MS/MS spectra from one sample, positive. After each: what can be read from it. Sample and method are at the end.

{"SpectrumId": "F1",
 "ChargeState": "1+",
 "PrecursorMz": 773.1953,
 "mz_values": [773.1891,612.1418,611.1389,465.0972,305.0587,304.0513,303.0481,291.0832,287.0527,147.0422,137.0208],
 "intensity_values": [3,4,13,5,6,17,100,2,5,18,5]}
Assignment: Ion formula C36H37O19+; adduct and structure open. Class: Flavonoids. tR 218 s.
Peaks:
137.0208 = C7H5O3+
147.0422 = C9H7O2+
287.0527 = C15H11O6+
303.0481 = C15H11O7+
465.0972 = C21H21O12+
773.1891 = C36H37O19+ precursor

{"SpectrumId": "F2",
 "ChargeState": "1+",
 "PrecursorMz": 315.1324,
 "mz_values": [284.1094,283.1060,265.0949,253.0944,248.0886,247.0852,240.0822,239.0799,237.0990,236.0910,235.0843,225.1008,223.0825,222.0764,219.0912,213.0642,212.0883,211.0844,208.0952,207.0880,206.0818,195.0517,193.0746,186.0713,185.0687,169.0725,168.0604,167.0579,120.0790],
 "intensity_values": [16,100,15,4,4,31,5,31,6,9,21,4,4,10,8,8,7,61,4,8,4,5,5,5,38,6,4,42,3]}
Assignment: Likely formula C17H18N2O4 ([M+H]+, ion C17H19N2O4+). Class: Harmala alkaloids. tR 221 s.
Peaks:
167.0579 = C11H7N2+
185.0687 = C11H9N2O+
193.0746 = C13H9N2+
195.0517 = C12H7N2O+
207.0880 = C14H11N2+
211.0844 = C13H11N2O+
213.0642 = C12H9N2O2+
219.0912 = C15H11N2+ (loss of C2H8O4)
235.0843 = C15H11N2O+ (loss of C2H8O3)
236.0910 = C12H14NO4+ (loss of C5H5N)
237.0990 = C15H13N2O+ (loss of C2H6O3)
239.0799 = C14H11N2O2+ (loss of C3H8O2)
247.0852 = C16H11N2O+ (loss of CH8O3)
265.0949 = C16H13N2O2+ (loss of CH6O2)
283.1060 = C16H15N2O3+ (loss of CH4O)
Chance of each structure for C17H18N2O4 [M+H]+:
0.13 COC(CC(=O)c1nccc2c1[nH]c1ccccc12)C(O)CO (in silico)
0.87 not listed

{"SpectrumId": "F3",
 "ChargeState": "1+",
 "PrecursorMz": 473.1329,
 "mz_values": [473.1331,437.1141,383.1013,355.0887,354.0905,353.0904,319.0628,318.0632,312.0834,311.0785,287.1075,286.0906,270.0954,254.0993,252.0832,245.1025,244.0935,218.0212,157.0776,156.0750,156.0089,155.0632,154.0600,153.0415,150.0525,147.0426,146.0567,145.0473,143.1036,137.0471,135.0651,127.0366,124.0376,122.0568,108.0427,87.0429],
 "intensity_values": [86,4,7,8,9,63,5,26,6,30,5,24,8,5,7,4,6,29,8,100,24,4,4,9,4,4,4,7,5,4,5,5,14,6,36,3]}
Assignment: Likely formula C18H24N4O9S ([M+H]+, ion C18H25N4O9S+). Class: Benzene and substituted derivatives. tR 221 s.
Peaks:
108.0427 = C6H6NO+
124.0376 = C6H6NO2+
145.0473 = C6H9O4+
150.0525 = C8H8NO2+
156.0089 = C6H6NO2S+
156.0750 = C6H10N3O2+
311.0785 = C12H15N4O4S+
353.0904 = C14H17N4O5S+
473.1331 = C18H25N4O9S+ precursor
Chance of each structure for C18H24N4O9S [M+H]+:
0.18 COc1cc(NS(=O)(=O)c2ccc(NC3OC(CO)C(O)C(O)C3O)cc2)nc(OC)n1 (in silico)
0.82 not listed

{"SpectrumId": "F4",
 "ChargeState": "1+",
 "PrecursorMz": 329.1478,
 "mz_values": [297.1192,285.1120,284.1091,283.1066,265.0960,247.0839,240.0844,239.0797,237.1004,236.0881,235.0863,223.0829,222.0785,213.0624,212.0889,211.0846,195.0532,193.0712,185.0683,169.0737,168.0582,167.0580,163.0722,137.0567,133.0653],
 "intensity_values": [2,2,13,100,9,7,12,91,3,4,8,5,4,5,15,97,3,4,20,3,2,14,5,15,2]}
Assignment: Likely formula C18H20N2O4 ([M+H]+, ion C18H21N2O4+). Class: Harmala alkaloids. tR 236 s.
Peaks:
137.0567 = C8H9O2+
163.0722 = C10H11O2+
167.0580 = C11H7N2+
185.0683 = C11H9N2O+
211.0846 = C13H11N2O+
213.0624 = C12H9N2O2+
223.0829 = C14H11N2O+
235.0863 = C15H11N2O+ (loss of C3H10O3)
236.0881 = C12H14NO4+ (loss of C6H7N)
239.0797 = C14H11N2O2+ (loss of C4H10O2)
247.0839 = C16H11N2O+ (loss of C2H10O3)
265.0960 = C16H13N2O2+ (loss of C2H8O2)
283.1066 = C16H15N2O3+ (loss of C2H6O)
Chance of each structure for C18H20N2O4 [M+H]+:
0.12 CCOC(CC(=O)c1nccc2c1[nH]c1ccccc12)C(O)CO (in silico)
0.88 not listed

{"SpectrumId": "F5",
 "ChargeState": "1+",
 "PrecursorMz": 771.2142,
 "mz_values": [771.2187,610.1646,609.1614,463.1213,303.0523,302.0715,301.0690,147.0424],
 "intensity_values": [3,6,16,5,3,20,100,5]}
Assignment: Ion formula C37H39O18+; adduct and structure open. Class: Flavonoids. tR 237 s.
Peaks:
147.0424 = C9H7O2+
301.0690 = C16H13O6+

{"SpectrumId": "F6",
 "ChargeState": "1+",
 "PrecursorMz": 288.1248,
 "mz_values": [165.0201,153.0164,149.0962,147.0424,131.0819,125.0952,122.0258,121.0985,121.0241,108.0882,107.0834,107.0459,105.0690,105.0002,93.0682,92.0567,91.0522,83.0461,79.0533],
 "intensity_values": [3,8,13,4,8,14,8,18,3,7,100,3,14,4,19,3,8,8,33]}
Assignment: Ion formula C13H22NO4S+; adduct and structure open. Class: Carboxylic acids and derivatives. tR 241 s.
Peaks:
79.0533 = C6H7+
91.0522 = C7H7+
93.0682 = C7H9+
105.0002 = C3H5O2S+
105.0690 = C8H9+
107.0834 = C8H11+
121.0985 = C9H13+
122.0258 = C3H8NO2S+
125.0952 = C8H13O+
149.0962 = C10H13O+
153.0164 = C7H5O4+

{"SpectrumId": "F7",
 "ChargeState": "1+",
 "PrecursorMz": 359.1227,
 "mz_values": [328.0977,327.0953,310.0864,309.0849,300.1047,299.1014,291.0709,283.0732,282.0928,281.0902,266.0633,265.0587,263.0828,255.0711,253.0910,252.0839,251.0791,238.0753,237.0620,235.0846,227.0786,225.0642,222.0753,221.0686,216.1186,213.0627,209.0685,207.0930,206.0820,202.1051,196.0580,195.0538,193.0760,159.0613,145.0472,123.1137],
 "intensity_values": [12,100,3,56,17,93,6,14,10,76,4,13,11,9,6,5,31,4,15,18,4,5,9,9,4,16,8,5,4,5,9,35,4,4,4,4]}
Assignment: Likely formula C18H18N2O6 ([M+H]+, ion C18H19N2O6+). tR 244 s.
Peaks:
193.0760 = C13H9N2+
195.0538 = C12H7N2O+
209.0685 = C13H9N2O+
213.0627 = C12H9N2O2+
221.0686 = C14H9N2O+
222.0753 = C11H12NO4+
225.0642 = C13H9N2O2+
227.0786 = C13H11N2O2+
235.0846 = C15H11N2O+
237.0620 = C14H9N2O2+
251.0791 = C15H11N2O2+
265.0587 = C15H9N2O3+ (loss of C3H10O3)
281.0902 = C16H13N2O3+ (loss of C2H6O3)
299.1014 = C16H15N2O4+ (loss of C2H4O2)
309.0849 = C17H13N2O4+ (loss of CH6O2)
327.0953 = C17H15N2O5+ (loss of CH4O)

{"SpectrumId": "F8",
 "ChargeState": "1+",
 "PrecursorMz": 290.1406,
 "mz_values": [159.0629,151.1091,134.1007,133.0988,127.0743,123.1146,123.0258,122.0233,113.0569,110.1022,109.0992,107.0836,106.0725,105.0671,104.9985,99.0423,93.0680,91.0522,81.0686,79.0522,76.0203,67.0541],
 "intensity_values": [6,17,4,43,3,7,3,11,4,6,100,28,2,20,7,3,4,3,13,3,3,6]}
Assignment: Likely formula C13H23NO4S ([M+H]+, ion C13H24NO4S+). Class: Carboxylic acids and derivatives. tR 259 s.
Peaks:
67.0541 = C5H7+
81.0686 = C6H9+
104.9985 = C3H5O2S+
107.0836 = C8H11+
109.0992 = C8H13+
122.0233 = C6H4NO2+
123.1146 = C9H15+
133.0988 = C10H13+
151.1091 = C10H15O+
159.0629 = C7H11O4+

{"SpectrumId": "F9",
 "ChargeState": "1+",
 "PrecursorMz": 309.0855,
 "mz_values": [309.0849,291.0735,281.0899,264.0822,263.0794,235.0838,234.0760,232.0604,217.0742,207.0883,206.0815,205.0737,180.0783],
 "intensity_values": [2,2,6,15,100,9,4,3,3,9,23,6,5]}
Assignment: Ion formula C17H13N2O4+; adduct and structure open. Class: Harmala alkaloids. Possibly formed in the source. tR 275 s.
Peaks:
180.0783 = C13H10N+
205.0737 = C14H9N2+
207.0883 = C14H11N2+
235.0838 = C15H11N2O+ (loss of C2H2O3)
263.0794 = C16H11N2O2+ (loss of CH2O2)
281.0899 = C16H13N2O3+ (loss of CO)
309.0849 = C17H13N2O4+ precursor

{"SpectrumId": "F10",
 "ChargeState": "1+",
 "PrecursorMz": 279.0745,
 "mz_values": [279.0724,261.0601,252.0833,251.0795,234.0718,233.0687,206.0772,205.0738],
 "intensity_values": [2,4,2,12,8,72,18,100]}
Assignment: Likely formula C16H10N2O3 ([M+H]+, ion C16H11N2O3+). tR 308 s.
Peaks:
205.0738 = C14H9N2+ (loss of C2H2O3)
233.0687 = C15H9N2O+ (loss of CH2O2)
251.0795 = C15H11N2O2+ (loss of CO)
279.0724 = C16H11N2O3+ precursor
Chance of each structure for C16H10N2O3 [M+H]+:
0.17 1-(furan-3-yl)-9H-pyrido[3,4-b]indole-3-carboxylic acid, O=C(O)c1cc2c([nH]c3ccccc32)c(-c2ccoc2)n1
0.15 Dehydroxymethylflazine, O=C(O)c1cc2c([nH]c3ccccc32)c(-c2ccco2)n1
0.68 not listed

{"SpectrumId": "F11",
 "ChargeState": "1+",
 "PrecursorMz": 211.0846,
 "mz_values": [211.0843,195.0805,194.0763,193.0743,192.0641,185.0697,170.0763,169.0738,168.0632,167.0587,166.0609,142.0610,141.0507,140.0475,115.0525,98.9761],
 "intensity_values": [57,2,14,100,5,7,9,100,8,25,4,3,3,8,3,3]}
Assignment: C13H10N2O, seen as [M+H]+. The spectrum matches 1-acetyl beta carboline, CC(=O)c1nccc2c1[nH]c1ccccc12 (MSI level 2). Compound class: Harmala alkaloids. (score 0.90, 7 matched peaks). tR 319 s.
Peaks:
167.0587 = C11H7N2+ (loss of C2H4O)
169.0738 = C11H9N2+ (loss of C2H2O)
185.0697 = C11H9N2O+ (loss of C2H2)
193.0743 = C13H9N2+ (loss of H2O)
211.0843 = C13H11N2O+ precursor

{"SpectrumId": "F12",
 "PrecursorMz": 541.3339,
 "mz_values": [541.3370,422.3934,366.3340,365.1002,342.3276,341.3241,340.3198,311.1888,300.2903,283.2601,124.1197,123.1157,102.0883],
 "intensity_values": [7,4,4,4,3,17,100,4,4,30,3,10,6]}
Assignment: Unassigned. tR 474 s.

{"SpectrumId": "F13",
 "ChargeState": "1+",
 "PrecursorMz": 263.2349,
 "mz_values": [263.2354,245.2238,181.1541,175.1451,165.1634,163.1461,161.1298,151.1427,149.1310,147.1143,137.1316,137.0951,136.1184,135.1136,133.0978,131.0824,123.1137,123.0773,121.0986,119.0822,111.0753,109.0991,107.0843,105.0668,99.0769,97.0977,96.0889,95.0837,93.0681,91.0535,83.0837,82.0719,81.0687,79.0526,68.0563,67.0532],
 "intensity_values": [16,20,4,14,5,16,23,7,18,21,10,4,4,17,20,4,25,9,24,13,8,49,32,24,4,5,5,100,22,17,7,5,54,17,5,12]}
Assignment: Ion formula C18H31O+; adduct and structure open. Class: Fatty Acyls. tR 488 s.
Peaks:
67.0532 = C5H7+
79.0526 = C6H7+
81.0687 = C6H9+
83.0837 = C6H11+
91.0535 = C7H7+
93.0681 = C7H9+
95.0837 = C7H11+
107.0843 = C8H11+
109.0991 = C8H13+
121.0986 = C9H13+
137.0951 = C9H13O+
137.1316 = C10H17+
147.1143 = C11H15+
149.1310 = C11H17+
161.1298 = C12H17+
163.1461 = C12H19+
165.1634 = C12H21+ (loss of C6H10O)
175.1451 = C13H19+ (loss of C5H12O)
245.2238 = C18H29+ (loss of H2O)
263.2354 = C18H31O+ precursor

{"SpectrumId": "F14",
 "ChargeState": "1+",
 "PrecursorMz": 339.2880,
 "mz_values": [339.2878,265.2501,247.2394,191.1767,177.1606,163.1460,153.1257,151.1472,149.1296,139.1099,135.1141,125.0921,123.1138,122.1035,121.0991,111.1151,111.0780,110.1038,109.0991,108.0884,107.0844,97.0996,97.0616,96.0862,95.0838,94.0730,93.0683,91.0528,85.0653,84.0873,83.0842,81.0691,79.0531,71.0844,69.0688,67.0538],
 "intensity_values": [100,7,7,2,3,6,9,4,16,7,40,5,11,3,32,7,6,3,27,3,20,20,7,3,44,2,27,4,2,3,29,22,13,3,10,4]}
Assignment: Ion formula C21H39O3+; adduct and structure open. Class: Glycerolipids. tR 517 s.
Peaks:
67.0538 = C5H7+
69.0688 = C5H9+
71.0844 = C5H11+
79.0531 = C6H7+
81.0691 = C6H9+
83.0842 = C6H11+
85.0653 = C5H9O+
91.0528 = C7H7+
93.0683 = C7H9+
95.0838 = C7H11+
97.0996 = C7H13+
107.0844 = C8H11+
109.0991 = C8H13+
111.0780 = C7H11O+
111.1151 = C8H15+
121.0991 = C9H13+
135.1141 = C10H15+
139.1099 = C9H15O+
149.1296 = C11H17+
151.1472 = C11H19+
153.1257 = C10H17O+
163.1460 = C12H19+
177.1606 = C13H21+
191.1767 = C14H23+
247.2394 = C18H31+ (loss of C3H8O3)
265.2501 = C18H33O+ (loss of C3H6O2)
339.2878 = C21H39O3+ precursor

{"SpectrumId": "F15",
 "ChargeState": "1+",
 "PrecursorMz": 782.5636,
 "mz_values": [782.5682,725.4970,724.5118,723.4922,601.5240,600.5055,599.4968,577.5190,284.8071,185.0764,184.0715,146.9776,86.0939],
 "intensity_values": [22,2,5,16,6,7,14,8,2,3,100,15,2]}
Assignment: Ion formula C42H82NNaO8P+; adduct and structure open. Class: Glycerophospholipids. tR 604 s.
Peaks:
577.5190 = C37H69O4+
723.4922 = C39H73NaO8P+ (loss of C3H9N)
724.5118 = C39H76NNaO7P+ (loss of C3H6O)
782.5682 = C42H82NNaO8P+ precursor

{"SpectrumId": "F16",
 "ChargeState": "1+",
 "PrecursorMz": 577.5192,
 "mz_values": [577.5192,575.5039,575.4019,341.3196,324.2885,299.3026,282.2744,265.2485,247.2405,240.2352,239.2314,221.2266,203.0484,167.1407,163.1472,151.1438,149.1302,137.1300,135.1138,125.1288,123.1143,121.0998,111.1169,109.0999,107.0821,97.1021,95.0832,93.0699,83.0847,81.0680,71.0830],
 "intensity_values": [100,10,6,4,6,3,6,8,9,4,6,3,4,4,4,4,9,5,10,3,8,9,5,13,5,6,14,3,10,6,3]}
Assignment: Ion formula C37H69O4+; adduct and structure open. tR 628 s.
Peaks:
81.0680 = C6H9+
83.0847 = C6H11+
93.0699 = C7H9+
95.0832 = C7H11+
109.0999 = C8H13+
111.1169 = C8H15+
121.0998 = C9H13+
123.1143 = C9H15+
135.1138 = C10H15+
137.1300 = C10H17+
149.1302 = C11H17+
163.1472 = C12H19+
167.1407 = C11H19O+
247.2405 = C18H31+
265.2485 = C18H33O+
577.5192 = C37H69O4+ precursor

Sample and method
Source given for the study: food metagenome
Acquired on: maXis
Extract: ethanol-water (19:1)
Setting: solid material, frozen
Food category: food_source_plant
Material: Jelly_all_flavors
Method: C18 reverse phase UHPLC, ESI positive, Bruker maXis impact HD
Project: GFOP - Food - Beverage - Data set 1
Repository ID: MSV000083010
